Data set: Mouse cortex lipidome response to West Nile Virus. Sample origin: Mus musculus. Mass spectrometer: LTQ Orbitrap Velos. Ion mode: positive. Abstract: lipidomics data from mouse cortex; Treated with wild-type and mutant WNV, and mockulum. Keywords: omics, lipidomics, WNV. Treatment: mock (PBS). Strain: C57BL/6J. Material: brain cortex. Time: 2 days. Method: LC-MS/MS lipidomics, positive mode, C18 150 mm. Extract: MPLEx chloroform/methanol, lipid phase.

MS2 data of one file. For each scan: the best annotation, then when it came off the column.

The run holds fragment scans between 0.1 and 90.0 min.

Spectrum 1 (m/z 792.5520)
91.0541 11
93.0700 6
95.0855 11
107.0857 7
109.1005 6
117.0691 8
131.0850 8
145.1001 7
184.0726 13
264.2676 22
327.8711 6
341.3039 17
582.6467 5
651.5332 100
The ion is C45H79NO8P+. Elutes at 3.2 min.
Assigned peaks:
  91.0541 = C7H7+
  93.0700 = C7H9+
  95.0855 = C7H11+
  107.0857 = C8H11+
  109.1005 = C8H13+
  117.0691 = C9H9+
  131.0850 = C10H11+
  145.1001 = C11H13+
  184.0726 = C5H15NO4P+
  264.2676 = C18H34N+
  341.3039 = C21H41O3+
  651.5332 = C43H71O4+ (loss of C2H8NO4P)

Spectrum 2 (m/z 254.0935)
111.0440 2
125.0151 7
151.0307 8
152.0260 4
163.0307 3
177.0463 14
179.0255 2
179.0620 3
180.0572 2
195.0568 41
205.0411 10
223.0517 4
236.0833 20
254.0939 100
Ion C13H17ClNO2+, likely [M+H]+ of C13H16ClNO2; structure open. Elutes at 4.1 min.
Assigned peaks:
  111.0440 = C6H7O2+ (loss of C7H10ClN)
  125.0151 = C7H6Cl+ (loss of C6H11NO2)
  151.0307 = C9H8Cl+ (loss of C4H9NO2)
  152.0260 = C8H7ClN+ (loss of C5H10O2)
  163.0307 = C10H8Cl+ (loss of C3H9NO2)
  177.0463 = C11H10Cl+ (loss of C2H7NO2)
  179.0255 = C10H8ClO+ (loss of C3H9NO)
  179.0620 = C11H12Cl+ (loss of C2H5NO2)
  180.0572 = C10H11ClN+ (loss of C3H6O2)
  195.0568 = C11H12ClO+ (loss of C2H5NO)
  205.0411 = C12H10ClO+ (loss of CH7NO)
  223.0517 = C12H12ClO2+ (loss of CH5N)
  236.0833 = C13H15ClNO+ (loss of H2O)
  254.0939 = C13H17ClNO2+ precursor
Possible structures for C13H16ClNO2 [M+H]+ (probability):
  Cyclohexanone, 2-(2-chlorophenyl)-6-hydroxy-2-(methylamino), CNC1(c2ccccc2Cl)CCCC(O)C1=O 0.38
  CNC1(c2ccccc2Cl)CCC(O)CC1=O 0.11
  4-Hydroxyketamine, CNC1(c2ccccc2Cl)CC(O)CCC1=O 0.06
  not listed 0.45

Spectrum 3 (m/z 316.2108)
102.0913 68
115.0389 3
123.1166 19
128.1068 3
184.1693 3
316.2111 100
Ion C16H30NO5+, likely [M+H]+ of C16H29NO5; structure open. Elutes at 4.5 min.
Assigned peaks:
  102.0913 = C5H12NO+
  115.0389 = C5H7O3+
  123.1166 = C9H15+ (loss of C7H15NO5)
  128.1068 = C7H14NO+ (loss of C9H16O4)
  184.1693 = C11H22NO+ (loss of C5H8O4)
  316.2111 = C16H30NO5+ precursor
Possible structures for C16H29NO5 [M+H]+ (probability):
  COC(=O)CCC(=O)OCCN1C(C)(C)CC(O)CC1(C)C 0.11
  CC1(C)CC(OC(=O)CCCC(=O)O)CC(C)(C)N1CCO (in silico) 0.03
  COC(=O)CCC(=O)OC1CC(C)(C)N(CCO)C(C)(C)C1 (in silico) 0.03
  not listed 0.83

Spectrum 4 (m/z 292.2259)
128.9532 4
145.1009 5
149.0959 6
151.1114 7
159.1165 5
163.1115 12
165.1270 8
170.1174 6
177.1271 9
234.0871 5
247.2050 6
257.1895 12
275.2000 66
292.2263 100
The ion is C18H30NO2+. Elutes at 5.1 min.
Assigned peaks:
  145.1009 = C11H13+ (loss of C7H17NO2)
  149.0959 = C10H13O+ (loss of C8H17NO)
  151.1114 = C10H15O+ (loss of C8H15NO)
  159.1165 = C12H15+ (loss of C6H15NO2)
  163.1115 = C11H15O+ (loss of C7H15NO)
  165.1270 = C11H17O+ (loss of C7H13NO)
  170.1174 = C9H16NO2+ (loss of C9H14)
  177.1271 = C12H17O+ (loss of C6H13NO)
  247.2050 = C17H27O+ (loss of CH3NO)
  257.1895 = C18H25O+ (loss of H2O + NH3)
  275.2000 = C18H27O2+ (loss of NH3)
  292.2263 = C18H30NO2+ precursor

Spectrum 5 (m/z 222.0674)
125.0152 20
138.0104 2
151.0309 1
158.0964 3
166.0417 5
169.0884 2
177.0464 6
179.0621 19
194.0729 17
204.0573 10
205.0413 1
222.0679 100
The ion is C12H13ClNO+. Elutes at 4.0 min.
Assigned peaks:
  125.0152 = C7H6Cl+ (loss of C5H7NO)
  138.0104 = C7H5ClN+ (loss of C5H8O)
  151.0309 = C9H8Cl+ (loss of C3H5NO)
  158.0964 = C11H12N+ (loss of CHClO)
  166.0417 = C9H9ClN+ (loss of C3H4O)
  177.0464 = C11H10Cl+ (loss of CH3NO)
  179.0621 = C11H12Cl+ (loss of HNCO)
  194.0729 = C11H13ClN+ (loss of CO)
  204.0573 = C12H11ClN+ (loss of H2O)
  205.0413 = C12H10ClO+ (loss of NH3)
  222.0679 = C12H13ClNO+ precursor
